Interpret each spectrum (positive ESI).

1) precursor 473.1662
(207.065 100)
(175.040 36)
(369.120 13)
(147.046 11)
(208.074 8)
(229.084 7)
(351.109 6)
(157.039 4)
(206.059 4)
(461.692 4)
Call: C21H29O12+; most likely C21H28O12 as [M+H]+. No structure assigned. Likely class: Cinnamic acids and derivatives. Confidence 0.94. tR 170 s.
Chance of each structure for C21H28O12 [M+H]+: COc1cc(C=CC(=O)OCC2OC(OC(C)(C)C(=O)O)C(O)C(O)C2O)cc(OC)c1O 0.52 | none of these 0.48
Annotated peaks: 175.040: C10H7O3+ | 207.065: C11H11O4+ | 351.109: C17H19O8+ | 369.120: C17H21O9+

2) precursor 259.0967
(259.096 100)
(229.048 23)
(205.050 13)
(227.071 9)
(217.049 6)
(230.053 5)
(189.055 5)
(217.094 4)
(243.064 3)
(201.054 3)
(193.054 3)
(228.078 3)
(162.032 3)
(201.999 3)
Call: Ion formula C15H15O4+; adduct and structure open. Confidence 1.00. tR 120 s.
Chance of each structure for C15H14O4 [M+H]+: Xanthoxyletin, COc1c2c(cc3oc(=O)ccc13)OC(C)(C)C=C2 0.11 | Alloxanthoxyletin, COc1cc2oc(=O)ccc2c2c1C=CC(C)(C)O2 0.04 | none of these 0.85
Annotated peaks: 189.055: C11H9O3+ (C4H6O lost) | 201.054: C12H9O3+ (C3H6O lost) | 205.050: C11H9O4+ (C4H6 lost) | 217.049: C12H9O4+ (C3H6 lost) | 227.071: C14H11O3+ (CH4O lost) | 229.048: C13H9O4+ (C2H6 lost) | 243.064: C14H11O4+ (CH4 lost) | 259.096: C15H15O4+ (precursor)

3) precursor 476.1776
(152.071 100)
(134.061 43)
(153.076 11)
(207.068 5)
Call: Ion formula C20H30NO12+; adduct and structure open. Confidence 1.00. tR 121 s.
Annotated peaks: 134.061: C8H8NO+ | 152.071: C8H10NO2+

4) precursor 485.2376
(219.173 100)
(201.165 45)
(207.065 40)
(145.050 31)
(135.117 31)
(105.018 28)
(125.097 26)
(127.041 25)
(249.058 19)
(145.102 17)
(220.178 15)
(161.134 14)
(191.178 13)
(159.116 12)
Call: Ion formula C24H37O10+; adduct and structure open. Confidence 0.99. tR 168 s.
Annotated peaks: 105.018: C3H5O4+ | 125.097: C8H13O+ | 127.041: C6H7O3+ | 135.117: C10H15+ | 145.050: C6H9O4+ | 145.102: C11H13+ | 159.116: C12H15+ | 161.134: C12H17+ | 201.165: C15H21+ | 207.065: C11H11O4+ | 219.173: C15H23O+

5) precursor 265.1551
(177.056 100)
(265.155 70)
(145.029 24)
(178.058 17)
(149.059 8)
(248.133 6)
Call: [M+H]+ of Feruloylputrescine (C14H20N2O3); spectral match. COc1cc(C=CC(=O)NCCCCN)ccc1O. tR 95 s.
Annotated peaks: 145.029: C9H5O2+ | 149.059: C9H9O2+ from *C=Cc1ccc(O)c(OC)c1 | 177.056: C10H9O3+ feruloyl acylium | 265.155: C14H21N2O3+ (precursor)

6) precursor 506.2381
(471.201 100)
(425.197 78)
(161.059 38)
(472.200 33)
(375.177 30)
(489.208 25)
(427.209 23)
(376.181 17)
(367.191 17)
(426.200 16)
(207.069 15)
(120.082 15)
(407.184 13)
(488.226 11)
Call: Ion formula C26H36NO9+; adduct and structure open. Confidence 1.00. tR 159 s.
Annotated peaks: 161.059: C10H9O2+ | 367.191: C23H27O4+ | 407.184: C25H27O5+ (CH9NO4 lost) | 425.197: C25H29O6+ (CH7NO3 lost) | 427.209: C25H31O6+ (CH5NO3 lost) | 471.201: C26H31O8+ (H2O + NH3 lost) | 472.200: C25H30NO8+ (CH6O lost) | 488.226: C26H34NO8+ (H2O lost)

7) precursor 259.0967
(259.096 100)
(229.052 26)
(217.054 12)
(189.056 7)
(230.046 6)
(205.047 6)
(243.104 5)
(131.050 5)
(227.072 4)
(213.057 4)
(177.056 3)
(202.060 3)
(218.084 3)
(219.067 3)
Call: Ion formula C15H15O4+; adduct and structure open. Confidence 0.99. tR 162 s.
Chance of each structure for C15H14O4 [M+H]+: 5-Methoxyseselin, COc1cc2c(c3oc(=O)ccc13)C=CC(C)(C)O2 0.04 | Ptaeroxylin, CC1=CCc2c(cc3oc(C)cc(=O)c3c2O)OC1 0.04 | Alloxanthoxyletin, COc1cc2oc(=O)ccc2c2c1C=CC(C)(C)O2 0.04 | none of these 0.88
Annotated peaks: 131.050: C9H7O+ | 177.056: C10H9O3+ (C5H6O lost) | 189.056: C11H9O3+ (C4H6O lost) | 219.067: C12H11O4+ (C3H4 lost) | 227.072: C14H11O3+ (CH4O lost) | 229.052: C13H9O4+ (C2H6 lost) | 259.096: C15H15O4+ (precursor)

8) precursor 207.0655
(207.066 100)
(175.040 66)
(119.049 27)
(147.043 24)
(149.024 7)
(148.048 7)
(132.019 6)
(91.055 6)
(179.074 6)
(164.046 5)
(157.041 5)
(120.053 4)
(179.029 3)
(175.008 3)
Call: [M+H-H2O]+ of C11H12O5: Sinapic acid, COc1cc(C=CC(=O)O)cc(OC)c1O, or an isomer much like it. Confidence 0.97. tR 168 s.
Chance of each structure for C11H12O5 [M+H-H2O]+: Sinapic acid, COc1cc(C=CC(=O)O)cc(OC)c1O 0.41 | none of these 0.59
Annotated peaks: 91.055: C7H7+ | 119.049: C8H7O+ (C3H4O3 lost) | 147.043: C9H7O2+ (C2H4O2 lost) | 149.024: C8H5O3+ (C3H6O lost) | 175.040: C10H7O3+ (CH4O lost) | 207.066: C11H11O4+ (precursor)

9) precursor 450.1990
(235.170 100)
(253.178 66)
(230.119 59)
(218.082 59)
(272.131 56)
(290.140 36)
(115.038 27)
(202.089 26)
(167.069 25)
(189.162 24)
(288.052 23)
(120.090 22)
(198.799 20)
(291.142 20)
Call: No confident match or formula. tR 91 s.

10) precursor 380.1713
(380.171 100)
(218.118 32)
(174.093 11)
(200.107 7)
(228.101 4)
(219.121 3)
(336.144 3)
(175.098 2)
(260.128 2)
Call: C19H26NO7+; most likely C19H25NO7 as [M+H]+. No structure assigned. Confidence 0.94. tR 98 s.
Annotated peaks: 174.093: C11H12NO+ | 200.107: C13H14NO+ | 218.118: C13H16NO2+ | 228.101: C14H14NO2+ | 260.128: C15H18NO3+ | 336.144: C17H22NO6+ (C2H4O lost) | 380.171: C19H26NO7+ (precursor)

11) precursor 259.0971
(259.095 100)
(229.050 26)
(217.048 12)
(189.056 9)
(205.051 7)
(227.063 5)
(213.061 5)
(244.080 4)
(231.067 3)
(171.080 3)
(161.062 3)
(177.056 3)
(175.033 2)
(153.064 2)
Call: Ion formula C15H15O4+; adduct and structure open. Confidence 0.98. tR 22 s.
Annotated peaks: 171.080: C12H11O+ (C3H4O3 lost) | 177.056: C10H9O3+ (C5H6O lost) | 189.056: C11H9O3+ (C4H6O lost) | 205.051: C11H9O4+ (C4H6 lost) | 217.048: C12H9O4+ (C3H6 lost) | 229.050: C13H9O4+ (C2H6 lost) | 231.067: C13H11O4+ (C2H4 lost) | 259.095: C15H15O4+ (precursor)

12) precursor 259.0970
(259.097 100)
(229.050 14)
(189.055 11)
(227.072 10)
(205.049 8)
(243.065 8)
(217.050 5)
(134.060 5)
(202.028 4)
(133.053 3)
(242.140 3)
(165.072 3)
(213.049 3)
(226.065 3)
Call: Ion formula C15H15O4+; adduct and structure open. Possibly formed in the source. Confidence 0.99. tR 194 s.
Annotated peaks: 165.072: C13H9+ (C2H6O4 lost) | 189.055: C11H9O3+ (C4H6O lost) | 205.049: C11H9O4+ (C4H6 lost) | 217.050: C12H9O4+ (C3H6 lost) | 227.072: C14H11O3+ (CH4O lost) | 229.050: C13H9O4+ (C2H6 lost) | 243.065: C14H11O4+ (CH4 lost) | 259.097: C15H15O4+ (precursor)

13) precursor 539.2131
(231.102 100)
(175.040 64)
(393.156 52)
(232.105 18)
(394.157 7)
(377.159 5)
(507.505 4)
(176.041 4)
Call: C26H35O12+; most likely C26H34O12 as [M+H]+. No structure assigned. Confidence 0.95. tR 173 s.
Chance of each structure for C26H34O12 [M+H]+: CC(C)=CCc1c(OC2OC(COC3OC(C)C(O)C(O)C3O)C(O)C(O)C2O)ccc2ccc(=O)oc12 (in silico) 0.18 | none of these 0.82
Annotated peaks: 175.040: C10H7O3+ | 231.102: C14H15O3+ | 377.159: C20H25O7+ | 393.156: C20H25O8+

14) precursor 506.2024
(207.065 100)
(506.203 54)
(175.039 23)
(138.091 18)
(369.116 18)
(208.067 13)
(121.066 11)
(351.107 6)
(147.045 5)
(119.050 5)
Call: C25H32NO10+; most likely C25H31NO10 as [M+H]+. No structure assigned. Confidence 0.98. tR 137 s.
Chance of each structure for C25H31NO10 [M+H]+: COc1cc(C=CC(=O)OCC2OC(Oc3ccc(CCN)cc3)C(O)C(O)C2O)cc(OC)c1O (in silico) 0.19 | none of these 0.81
Annotated peaks: 119.050: C8H7O+ | 121.066: C8H9O+ | 138.091: C8H12NO+ | 147.045: C9H7O2+ | 175.039: C10H7O3+ | 207.065: C11H11O4+ | 351.107: C17H19O8+ | 369.116: C17H21O9+ | 506.203: C25H32NO10+ (precursor)

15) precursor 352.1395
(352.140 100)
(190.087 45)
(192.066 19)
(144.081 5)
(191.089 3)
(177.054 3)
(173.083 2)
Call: C17H22NO7+; most likely C17H21NO7 as [M+H]+. No structure assigned. Confidence 0.93. tR 89 s.
Chance of each structure for C17H21NO7 [M+H]+: Cn1c(=O)cc(COC2OC(CO)C(O)C(O)C2O)c2ccccc21 (in silico) 0.09 | Cn1c(COC2OC(CO)C(O)C(O)C2O)cc(=O)c2ccccc21 (in silico) 0.08 | none of these 0.83
Annotated peaks: 144.081: C10H10N+ | 173.083: C8H13O4+ | 177.054: C10H9O3+ | 190.087: C11H12NO2+ | 192.066: C10H10NO3+ | 352.140: C17H22NO7+ (precursor)

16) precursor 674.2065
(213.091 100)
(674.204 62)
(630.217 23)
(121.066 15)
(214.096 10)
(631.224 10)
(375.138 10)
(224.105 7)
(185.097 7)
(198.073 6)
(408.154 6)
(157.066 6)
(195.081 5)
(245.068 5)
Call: No annotation. tR 165 s.

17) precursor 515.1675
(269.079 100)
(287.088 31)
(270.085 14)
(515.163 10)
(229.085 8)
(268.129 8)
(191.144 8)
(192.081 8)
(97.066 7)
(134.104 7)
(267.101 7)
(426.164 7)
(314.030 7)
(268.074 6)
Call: Ion formula C28H28NaO8+; adduct and structure open. Confidence 0.94. tR 191 s.
Annotated peaks: 191.144: C13H19O+ | 269.079: C14H14NaO4+ | 287.088: C14H16NaO5+ | 515.163: C28H28NaO8+ (precursor)

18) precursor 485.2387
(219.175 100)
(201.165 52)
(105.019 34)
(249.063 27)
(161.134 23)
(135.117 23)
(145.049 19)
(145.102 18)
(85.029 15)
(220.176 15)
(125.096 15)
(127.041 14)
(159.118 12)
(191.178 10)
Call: Ion formula C24H37O10+; adduct and structure open. Confidence 0.99. tR 167 s.
Annotated peaks: 85.029: C4H5O2+ | 105.019: C3H5O4+ | 125.096: C8H13O+ | 127.041: C6H7O3+ | 135.117: C10H15+ | 145.049: C6H9O4+ | 145.102: C11H13+ | 159.118: C12H15+ | 191.178: C14H23+ | 201.165: C15H21+ | 219.175: C15H23O+ | 249.063: C9H13O8+

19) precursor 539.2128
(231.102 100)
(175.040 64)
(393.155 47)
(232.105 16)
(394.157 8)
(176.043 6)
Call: C26H35O12+; most likely C26H34O12 as [M+H]+. No structure assigned. Confidence 0.96. tR 172 s.
Chance of each structure for C26H34O12 [M+H]+: CC(C)=CCc1c(OC2OC(COC3OC(C)C(O)C(O)C3O)C(O)C(O)C2O)ccc2ccc(=O)oc12 (in silico) 0.18 | none of these 0.82
Annotated peaks: 175.040: C10H7O3+ | 231.102: C14H15O3+ | 393.155: C20H25O8+

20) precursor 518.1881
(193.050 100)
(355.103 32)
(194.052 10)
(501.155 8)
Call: C22H32NO13+; most likely C22H28O13 as [M+NH4]+. No structure assigned. Confidence 1.00. tR 102 s.
Chance of each structure for C22H28O13 [M+NH4]+: COc1cc2ccc(=O)oc2cc1OC1OC(COC2OC(C)C(O)C(O)C2O)C(O)C(O)C1O 0.19 | COc1cc2oc(=O)ccc2cc1OC1OC(COC2OC(C)C(O)C(O)C2O)C(O)C(O)C1O (in silico) 0.03 | none of these 0.78
Annotated peaks: 193.050: C10H9O4+ | 355.103: C16H19O9+

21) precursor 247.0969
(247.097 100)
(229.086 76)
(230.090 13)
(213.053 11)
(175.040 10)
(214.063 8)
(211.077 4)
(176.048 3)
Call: Ion formula C14H15O4+; adduct and structure open. Confidence 1.00. tR 191 s.
Annotated peaks: 175.040: C10H7O3+ (C4H8O lost) | 211.077: C14H11O2+ (2 H2O lost) | 213.053: C13H9O3+ (CH6O lost) | 229.086: C14H13O3+ (H2O lost) | 247.097: C14H15O4+ (precursor)

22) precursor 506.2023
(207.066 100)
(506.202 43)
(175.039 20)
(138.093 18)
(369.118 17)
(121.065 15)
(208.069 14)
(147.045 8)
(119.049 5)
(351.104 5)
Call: Ion formula C25H32NO10+; adduct and structure open. Confidence 0.98. tR 136 s.
Annotated peaks: 119.049: C8H7O+ | 121.065: C8H9O+ | 147.045: C9H7O2+ | 175.039: C10H7O3+ | 207.066: C11H11O4+ | 369.118: C17H21O9+ | 506.202: C25H32NO10+ (precursor)

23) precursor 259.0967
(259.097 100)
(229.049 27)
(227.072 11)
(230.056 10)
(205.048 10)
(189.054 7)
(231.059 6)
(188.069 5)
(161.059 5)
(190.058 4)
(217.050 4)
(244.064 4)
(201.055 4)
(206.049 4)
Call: Ion formula C15H15O4+; adduct and structure open. Likely class: Coumarins and derivatives. Confidence 0.99. tR 152 s.
Chance of each structure for C15H14O4 [M+H]+: 5-Methoxyseselin, COc1cc2c(c3oc(=O)ccc13)C=CC(C)(C)O2 0.09 | 4-methoxy-8,8-dimethylpyrano[2,3-f]chromen-2-one, COc1cc(=O)oc2c3c(ccc12)OC(C)(C)C=C3 0.05 | Xanthoxyletin, COc1c2c(cc3oc(=O)ccc13)OC(C)(C)C=C2 0.03 | none of these 0.83
Annotated peaks: 161.059: C10H9O2+ (C5H6O2 lost) | 189.054: C11H9O3+ (C4H6O lost) | 201.055: C12H9O3+ (C3H6O lost) | 205.048: C11H9O4+ (C4H6 lost) | 217.050: C12H9O4+ (C3H6 lost) | 227.072: C14H11O3+ (CH4O lost) | 229.049: C13H9O4+ (C2H6 lost) | 259.097: C15H15O4+ (precursor)

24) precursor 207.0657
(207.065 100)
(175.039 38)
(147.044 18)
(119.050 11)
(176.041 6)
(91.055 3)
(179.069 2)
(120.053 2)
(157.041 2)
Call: Ion formula C11H11O4+; adduct and structure open. Confidence 1.00. tR 170 s.
Annotated peaks: 91.055: C7H7+ | 119.050: C8H7O+ (C3H4O3 lost) | 147.044: C9H7O2+ (C2H4O2 lost) | 175.039: C10H7O3+ (CH4O lost) | 179.069: C10H11O3+ (CO lost) | 207.065: C11H11O4+ (precursor)

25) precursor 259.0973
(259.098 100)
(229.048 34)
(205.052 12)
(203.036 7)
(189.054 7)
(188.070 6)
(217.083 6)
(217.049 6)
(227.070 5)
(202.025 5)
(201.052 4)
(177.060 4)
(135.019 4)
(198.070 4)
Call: Ion formula C15H15O4+; adduct and structure open. Confidence 0.98. tR 160 s.
Chance of each structure for C15H14O4 [M+H]+: 5-Methoxyseselin, COc1cc2c(c3oc(=O)ccc13)C=CC(C)(C)O2 0.10 | Alloxanthoxyletin, COc1cc2oc(=O)ccc2c2c1C=CC(C)(C)O2 0.09 | 4-methoxy-8,8-dimethylpyrano[2,3-f]chromen-2-one, COc1cc(=O)oc2c3c(ccc12)OC(C)(C)C=C3 0.09 | none of these 0.72
Annotated peaks: 189.054: C11H9O3+ (C4H6O lost) | 203.036: C11H7O4+ (C4H8 lost) | 217.049: C12H9O4+ (C3H6 lost) | 227.070: C14H11O3+ (CH4O lost) | 229.048: C13H9O4+ (C2H6 lost) | 259.098: C15H15O4+ (precursor)

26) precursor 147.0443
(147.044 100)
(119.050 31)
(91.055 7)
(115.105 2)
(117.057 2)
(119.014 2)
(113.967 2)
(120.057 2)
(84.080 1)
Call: Ion formula C9H7O2+; adduct and structure open. Confidence 1.00. tR 80 s.
Annotated peaks: 91.055: C7H7+ (C2O2 lost) | 119.050: C8H7O+ (CO lost) | 147.044: C9H7O2+ (precursor)

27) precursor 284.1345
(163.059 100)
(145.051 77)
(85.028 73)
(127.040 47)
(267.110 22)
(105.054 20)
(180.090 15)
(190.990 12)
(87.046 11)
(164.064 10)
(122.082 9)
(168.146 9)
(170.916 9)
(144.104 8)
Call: C10H22NO8+; most likely C10H18O8 as [M+NH4]+. No structure assigned. Confidence 0.95. tR 21 s.
Annotated peaks: 85.028: C4H5O2+ | 105.054: C4H9O3+ | 127.040: C6H7O3+ | 145.051: C6H9O4+ | 163.059: C6H11O5+ | 267.110: C10H19O8+ (NH3 lost)

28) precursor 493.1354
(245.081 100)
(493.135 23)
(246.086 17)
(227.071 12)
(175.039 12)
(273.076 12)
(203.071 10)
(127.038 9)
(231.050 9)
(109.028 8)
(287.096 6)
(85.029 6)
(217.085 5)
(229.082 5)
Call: Ion formula C23H25O12+; adduct and structure open. Confidence 0.99. tR 174 s.
Annotated peaks: 85.029: C4H5O2+ | 109.028: C6H5O2+ | 127.038: C6H7O3+ | 175.039: C10H7O3+ | 203.071: C12H11O3+ | 217.085: C13H13O3+ | 227.071: C14H11O3+ | 231.050: C9H11O7+ | 245.081: C14H13O4+ | 273.076: C15H13O5+ | 493.135: C23H25O12+ (precursor)

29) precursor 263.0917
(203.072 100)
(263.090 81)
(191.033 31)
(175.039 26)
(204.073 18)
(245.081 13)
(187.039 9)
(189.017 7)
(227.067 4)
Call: C14H15O5+; most likely C14H14O5 as [M+H]+. No structure assigned. Confidence 0.97. tR 164 s.
Chance of each structure for C14H14O5 [M+H]+: Khellactone, CC1(C)Oc2ccc3ccc(=O)oc3c2C(O)C1O 0.30 | CC1(C)Oc2c(ccc3ccc(=O)oc23)C(O)C1O 0.13 | CC1(C)Oc2cc3oc(=O)ccc3cc2C(O)C1O 0.06 | CC1(C)Oc2ccc3c(=O)ccoc3c2C(O)C1O 0.05 | none of these 0.46
Annotated peaks: 175.039: C10H7O3+ (C4H8O2 lost) | 187.039: C11H7O3+ (C3H8O2 lost) | 191.033: C10H7O4+ (C4H8O lost) | 203.072: C12H11O3+ (C2H4O2 lost) | 245.081: C14H13O4+ (H2O lost) | 263.090: C14H15O5+ (precursor)

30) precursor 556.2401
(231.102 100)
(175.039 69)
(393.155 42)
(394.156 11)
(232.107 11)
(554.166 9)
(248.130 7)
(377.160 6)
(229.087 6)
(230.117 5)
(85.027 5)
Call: C26H38NO12+; most likely C26H34O12 as [M+NH4]+. No structure assigned. Likely class: Coumarins and derivatives. Confidence 0.93. tR 172 s.
Chance of each structure for C26H34O12 [M+NH4]+: CC(C)=CCc1c(OC2OC(COC3OC(C)C(O)C(O)C3O)C(O)C(O)C2O)ccc2ccc(=O)oc12 (in silico) 0.15 | CC(C)=CCc1cc2ccc(=O)oc2cc1OC1OC(COC2OC(C)C(O)C(O)C2O)C(O)C(O)C1O (in silico) 0.05 | none of these 0.80
Annotated peaks: 85.027: C4H5O2+ | 175.039: C10H7O3+ | 229.087: C14H13O3+ | 230.117: C14H16NO2+ | 231.102: C14H15O3+ | 248.130: C14H18NO3+ | 377.160: C20H25O7+ | 393.155: C20H25O8+

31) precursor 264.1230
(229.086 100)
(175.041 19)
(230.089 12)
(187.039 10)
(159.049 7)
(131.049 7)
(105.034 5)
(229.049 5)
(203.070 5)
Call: C14H18NO4+; most likely C14H14O4 as [M+NH4]+. No structure assigned. Confidence 0.95. tR 179 s.
Annotated peaks: 105.034: C7H5O+ | 131.049: C9H7O+ | 187.039: C11H7O3+ (C3H11NO lost) | 203.070: C12H11O3+ (C2H7NO lost) | 229.086: C14H13O3+ (H2O + NH3 lost)

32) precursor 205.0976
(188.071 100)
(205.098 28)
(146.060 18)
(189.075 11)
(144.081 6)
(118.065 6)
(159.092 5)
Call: [M+H]+ of Tryptophan (C11H12N2O2); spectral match. NC(Cc1c[nH]c2ccccc12)C(=O)O The isomer O=C(O)CNCc1c[nH]c2ccccc12 fits about as well. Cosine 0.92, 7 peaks. tR 79 s.
Annotated peaks: 118.065: C8H8N+ (C3H5NO2 lost) | 144.081: C10H10N+ (CH3NO2 lost) | 146.060: C9H8NO+ (C2H5NO lost) | 159.092: C10H11N2+ (CH2O2 lost) | 188.071: C11H10NO2+ (NH3 lost) | 205.098: C11H13N2O2+ (precursor)

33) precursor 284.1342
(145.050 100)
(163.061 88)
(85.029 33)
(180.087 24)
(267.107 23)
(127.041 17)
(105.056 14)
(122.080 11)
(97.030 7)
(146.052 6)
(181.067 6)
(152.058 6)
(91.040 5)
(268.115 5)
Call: Ion formula C10H22NO8+; adduct and structure open. Confidence 0.99. tR 22 s.
Annotated peaks: 85.029: C4H5O2+ | 91.040: C3H7O3+ | 105.056: C4H9O3+ | 127.041: C6H7O3+ | 145.050: C6H9O4+ | 163.061: C6H11O5+ | 180.087: C6H14NO5+ | 267.107: C10H19O8+ (NH3 lost)

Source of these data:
Organism or sample type: Citrus sinensis
MS platform: maXis 4G
Preparation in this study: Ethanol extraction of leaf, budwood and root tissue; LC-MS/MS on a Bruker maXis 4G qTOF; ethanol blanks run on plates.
Genotype: rootstock Swingle
Disease rating: 3
Setting: orchard grove
Extract: ethanol
Material: Roots
Health: Sick
Strain: Valencia scion
Project: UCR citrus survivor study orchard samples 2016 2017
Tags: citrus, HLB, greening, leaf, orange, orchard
